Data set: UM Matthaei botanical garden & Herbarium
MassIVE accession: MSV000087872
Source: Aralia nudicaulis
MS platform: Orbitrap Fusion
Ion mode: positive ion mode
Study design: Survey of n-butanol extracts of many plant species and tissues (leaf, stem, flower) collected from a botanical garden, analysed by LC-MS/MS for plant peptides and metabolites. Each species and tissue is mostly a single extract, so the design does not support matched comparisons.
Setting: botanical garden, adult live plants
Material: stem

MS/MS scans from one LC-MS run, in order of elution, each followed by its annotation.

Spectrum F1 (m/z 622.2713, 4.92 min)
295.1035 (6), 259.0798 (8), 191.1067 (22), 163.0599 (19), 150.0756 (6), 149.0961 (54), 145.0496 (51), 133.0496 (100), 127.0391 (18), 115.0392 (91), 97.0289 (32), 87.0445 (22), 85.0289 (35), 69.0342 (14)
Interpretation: C27H44NO15+; most likely C27H40O15 as [M+NH4]+. No structure assigned. Confidence 0.99.
Assigned peaks: 69.0342 C4H5O+; 85.0289 C4H5O2+; 87.0445 C4H7O2+; 97.0289 C5H5O2+; 115.0392 C5H7O3+; 127.0391 C6H7O3+; 133.0496 C5H9O4+; 145.0496 C6H9O4+; 149.0961 C10H13O+; 150.0756 C5H12NO4+; 163.0599 C6H11O5+; 191.1067 C12H15O2+; 295.1035 C11H19O9+

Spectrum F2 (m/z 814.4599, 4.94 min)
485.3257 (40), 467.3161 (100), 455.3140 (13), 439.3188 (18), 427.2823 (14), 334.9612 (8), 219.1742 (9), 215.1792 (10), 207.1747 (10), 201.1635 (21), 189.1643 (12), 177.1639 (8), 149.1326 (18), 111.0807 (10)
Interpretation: C41H68NO15+; most likely C41H64O15 as [M+NH4]+. No structure assigned. Likely class: Prenol lipids. Confidence 0.97.
Assigned peaks: 111.0807 C7H11O+; 177.1639 C13H21+; 207.1747 C14H23O+; 215.1792 C16H23+; 219.1742 C15H23O+; 439.3188 C29H43O3+; 455.3140 C29H43O4+; 467.3161 C30H43O4+; 485.3257 C30H45O5+

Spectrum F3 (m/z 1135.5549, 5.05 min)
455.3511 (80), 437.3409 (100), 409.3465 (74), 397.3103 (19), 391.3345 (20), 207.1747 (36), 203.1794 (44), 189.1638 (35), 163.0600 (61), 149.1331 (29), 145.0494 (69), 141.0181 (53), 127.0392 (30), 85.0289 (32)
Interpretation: C54H87O25+; most likely C54H86O25 as [M+H]+. No structure assigned. Confidence 0.98.
Assigned peaks: 85.0289 C4H5O2+; 127.0392 C6H7O3+; 141.0181 C6H5O4+; 145.0494 C6H9O4+; 163.0600 C6H11O5+; 207.1747 C14H23O+; 391.3345 C29H43+; 397.3103 C27H41O2+; 409.3465 C29H45O+; 437.3409 C30H45O2+; 455.3511 C30H47O3+

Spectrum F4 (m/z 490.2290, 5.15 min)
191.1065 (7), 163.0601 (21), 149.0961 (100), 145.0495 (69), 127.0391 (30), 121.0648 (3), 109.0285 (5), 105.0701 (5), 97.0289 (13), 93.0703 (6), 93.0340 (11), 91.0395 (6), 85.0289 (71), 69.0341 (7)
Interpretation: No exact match. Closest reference: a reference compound, C=CCc1ccc(OC2OC(COC3OC(CO)C(O)C(O)C3O)C(O)C(O)C2O)c(O)c1 ([M+NH4]+ 492.2076), shifted by -1.9793 (+CH2 -O). (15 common, 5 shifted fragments) Likely C22H32O11, observed as [M+NH4]+. Treat the relationship as a lead only.
Assigned peaks: 69.0341 C4H5O+; 85.0289 C4H5O2+; 91.0395 C3H7O3+; 97.0289 C5H5O2+; 105.0701 C8H9+; 109.0285 C6H5O2+; 121.0648 C8H9O+; 127.0391 C6H7O3+; 145.0495 C6H9O4+; 149.0961 C10H13O+; 163.0601 C6H11O5+

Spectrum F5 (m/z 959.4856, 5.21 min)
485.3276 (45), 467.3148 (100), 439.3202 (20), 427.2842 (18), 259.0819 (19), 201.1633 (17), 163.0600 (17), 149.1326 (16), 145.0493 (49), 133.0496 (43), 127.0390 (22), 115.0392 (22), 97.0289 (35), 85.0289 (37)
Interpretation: C47H75O20+; most likely C47H74O20 as [M+H]+. No structure assigned. Confidence 0.97.
Assigned peaks: 85.0289 C4H5O2+; 97.0289 C5H5O2+; 115.0392 C5H7O3+; 127.0390 C6H7O3+; 133.0496 C5H9O4+; 145.0493 C6H9O4+; 163.0600 C6H11O5+; 259.0819 C11H15O7+; 427.2842 C27H39O4+; 439.3202 C29H43O3+; 467.3148 C30H43O4+; 485.3276 C30H45O5+

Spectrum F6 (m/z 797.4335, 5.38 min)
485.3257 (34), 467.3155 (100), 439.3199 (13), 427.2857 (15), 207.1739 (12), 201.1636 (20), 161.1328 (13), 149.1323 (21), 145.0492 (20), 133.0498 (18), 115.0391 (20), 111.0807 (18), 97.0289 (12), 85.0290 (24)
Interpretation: C41H65O15+; most likely C41H64O15 as [M+H]+. No structure assigned. Confidence 0.97.
Assigned peaks: 85.0290 C4H5O2+; 97.0289 C5H5O2+; 111.0807 C7H11O+; 115.0391 C5H7O3+; 133.0498 C5H9O4+; 145.0492 C6H9O4+; 207.1739 C14H23O+; 427.2857 C27H39O4+; 439.3199 C29H43O3+; 467.3155 C30H43O4+; 485.3257 C30H45O5+

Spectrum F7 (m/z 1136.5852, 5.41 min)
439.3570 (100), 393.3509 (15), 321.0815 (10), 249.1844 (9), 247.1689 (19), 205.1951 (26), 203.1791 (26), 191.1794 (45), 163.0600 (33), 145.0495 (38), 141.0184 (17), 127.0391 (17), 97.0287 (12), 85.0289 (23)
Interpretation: C54H90NO24+; most likely C54H86O24 as [M+NH4]+. No structure assigned. Likely class: Prenol lipids. Confidence 0.99.
Assigned peaks: 85.0289 C4H5O2+; 97.0287 C5H5O2+; 127.0391 C6H7O3+; 141.0184 C6H5O4+; 145.0495 C6H9O4+; 163.0600 C6H11O5+; 191.1794 C14H23+; 205.1951 C15H25+; 247.1689 C16H23O2+; 249.1844 C16H25O2+; 321.0815 C12H17O10+; 393.3509 C29H45+; 439.3570 C30H47O2+
Structure candidates for C54H86O24 [M+NH4]+, most likely first: 9% Calendulaglycoside A, CC1(C)CCC2(C(=O)OC3OC(CO)C(O)C(O)C3O)CCC3(C)C(=CCC4C5(C)CCC(OC6OC(C(=O)O)C(O)C(OC7OC(CO)C(O)C(O)C7O)C6OC6OC(CO)C(O)C(O)C6O)C(C)(C)C5CCC43C)C2C1; 5% CC1(C)CCC2(C(=O)OC3OC(COC4OC(CO)C(O)C(O)C4O)C(O)C(O)C3O)CCC3(C)C(=CCC4C5(C)CCC(OC6OC(C(=O)O)C(O)C(OC7OC(CO)C(O)C(O)C7O)C6O)C(C)(C)C5CCC43C)C2C1; 86% not listed

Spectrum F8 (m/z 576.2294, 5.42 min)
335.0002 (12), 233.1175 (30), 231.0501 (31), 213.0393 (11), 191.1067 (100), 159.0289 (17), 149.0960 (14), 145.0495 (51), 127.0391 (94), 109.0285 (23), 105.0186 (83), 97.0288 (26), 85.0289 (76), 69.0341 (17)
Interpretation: C25H38NO14+; most likely C25H34O14 as [M+NH4]+. No structure assigned. Confidence 0.99.
Assigned peaks: 69.0341 C4H5O+; 85.0289 C4H5O2+; 97.0288 C5H5O2+; 105.0186 C3H5O4+; 109.0285 C6H5O2+; 127.0391 C6H7O3+; 145.0495 C6H9O4+; 149.0960 C10H13O+; 159.0289 C6H7O5+; 191.1067 C12H15O2+; 213.0393 C9H9O6+; 231.0501 C9H11O7+; 233.1175 C14H17O3+

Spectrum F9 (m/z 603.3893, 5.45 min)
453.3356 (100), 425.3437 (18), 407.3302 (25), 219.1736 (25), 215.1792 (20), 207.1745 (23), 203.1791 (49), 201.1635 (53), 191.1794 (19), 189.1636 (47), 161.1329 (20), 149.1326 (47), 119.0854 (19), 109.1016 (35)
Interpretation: Composition C35H55O8+; not identified further. Likely class: Prenol lipids. Confidence 1.00.
Assigned peaks: 109.1016 C8H13+; 119.0854 C9H11+; 191.1794 C14H23+; 207.1745 C14H23O+; 215.1792 C16H23+; 219.1736 C15H23O+; 407.3302 C29H43O+; 425.3437 C29H45O2+; 453.3356 C30H45O3+

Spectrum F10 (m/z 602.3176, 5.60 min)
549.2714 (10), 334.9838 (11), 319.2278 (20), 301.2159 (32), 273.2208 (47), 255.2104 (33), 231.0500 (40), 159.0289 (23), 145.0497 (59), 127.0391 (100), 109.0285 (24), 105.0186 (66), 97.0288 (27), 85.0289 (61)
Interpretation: C29H48NO12+; most likely C29H44O12 as [M+NH4]+. No structure assigned. Confidence 0.97.
Assigned peaks: 85.0289 C4H5O2+; 97.0288 C5H5O2+; 105.0186 C3H5O4+; 109.0285 C6H5O2+; 127.0391 C6H7O3+; 145.0497 C6H9O4+; 159.0289 C6H7O5+; 231.0500 C9H11O7+; 255.2104 C19H27+; 273.2208 C19H29O+; 301.2159 C20H29O2+; 319.2278 C20H31O3+; 549.2714 C29H41O10+ (2 H2O + NH3 lost)

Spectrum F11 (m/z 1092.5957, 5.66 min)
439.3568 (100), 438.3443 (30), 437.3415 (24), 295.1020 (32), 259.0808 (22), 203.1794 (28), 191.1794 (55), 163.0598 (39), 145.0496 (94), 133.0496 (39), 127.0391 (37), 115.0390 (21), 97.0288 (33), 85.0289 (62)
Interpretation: Composition C53H90NO22+; not identified further. Likely class: Prenol lipids. Confidence 1.00.
Assigned peaks: 85.0289 C4H5O2+; 97.0288 C5H5O2+; 115.0390 C5H7O3+; 127.0391 C6H7O3+; 133.0496 C5H9O4+; 145.0496 C6H9O4+; 163.0598 C6H11O5+; 191.1794 C14H23+; 259.0808 C11H15O7+; 295.1020 C11H19O9+; 437.3415 C30H45O2+; 438.3443 C22H48NO7+; 439.3568 C30H47O2+

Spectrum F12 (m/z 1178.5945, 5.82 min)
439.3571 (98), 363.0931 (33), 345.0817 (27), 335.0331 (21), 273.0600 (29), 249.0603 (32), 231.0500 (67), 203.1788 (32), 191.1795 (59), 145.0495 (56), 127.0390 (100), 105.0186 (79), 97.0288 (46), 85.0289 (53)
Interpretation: C56H92NO25+; most likely C56H88O25 as [M+NH4]+. No structure assigned. Confidence 0.99.
Assigned peaks: 85.0289 C4H5O2+; 97.0288 C5H5O2+; 105.0186 C3H5O4+; 127.0390 C6H7O3+; 145.0495 C6H9O4+; 191.1795 C14H23+; 231.0500 C9H11O7+; 249.0603 C9H13O8+; 273.0600 C11H13O8+; 345.0817 C14H17O10+; 363.0931 C14H19O11+; 439.3571 C30H47O2+
